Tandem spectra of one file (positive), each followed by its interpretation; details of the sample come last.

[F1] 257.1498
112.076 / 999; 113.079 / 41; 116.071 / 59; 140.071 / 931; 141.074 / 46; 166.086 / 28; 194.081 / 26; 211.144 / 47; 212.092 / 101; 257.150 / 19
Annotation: Ion formula C12H21N2O4+; adduct and structure open. Confidence 1.00. Eluted at 2.3 min.

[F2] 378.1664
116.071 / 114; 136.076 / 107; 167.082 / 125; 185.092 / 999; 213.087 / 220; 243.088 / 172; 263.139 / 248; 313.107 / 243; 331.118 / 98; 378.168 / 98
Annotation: Likely formula C18H23N3O6 ([M+H]+, ion C18H24N3O6+). Confidence 1.00. Eluted at 2.3 min.

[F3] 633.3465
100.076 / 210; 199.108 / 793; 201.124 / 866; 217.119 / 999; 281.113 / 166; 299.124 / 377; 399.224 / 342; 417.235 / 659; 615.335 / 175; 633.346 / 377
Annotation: Likely formula C27H48N6O11 ([M+H]+, ion C27H49N6O11+). Likely class: Macrolactams. Confidence 0.99. Eluted at 2.3 min.

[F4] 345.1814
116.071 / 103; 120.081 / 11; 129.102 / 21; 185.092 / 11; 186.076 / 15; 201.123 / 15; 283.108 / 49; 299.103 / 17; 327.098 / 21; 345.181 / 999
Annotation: Peaks explained: 283.108 C16H15N2O3+, 201.123 C9H17N2O3+, 186.076 C8H12NO4+, 185.092 C8H13N2O3+, 129.102 C6H13N2O+, 116.071 C5H10NO2+. Likely formula C19H24N2O4 ([M+H]+, ion C19H25N2O4+). Confidence 0.79. Eluted at 2.3 min.

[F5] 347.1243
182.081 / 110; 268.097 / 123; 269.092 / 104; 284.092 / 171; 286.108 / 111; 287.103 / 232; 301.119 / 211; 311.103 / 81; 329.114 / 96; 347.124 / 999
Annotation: Likely formula C17H18N2O6 ([M+H]+, ion C17H19N2O6+). Confidence 0.76. Eluted at 2.3 min.

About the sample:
Source: Chitinophaga sp. YR573
Acquired on: Q Exactive
Medium: R2A
Method: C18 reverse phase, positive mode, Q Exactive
Extract: methanol-water (1:1)
Material: culture supernatant
Strain: Chitinophaga sp. YR573
Data set: Populus trees 153 microbial isolates
Repository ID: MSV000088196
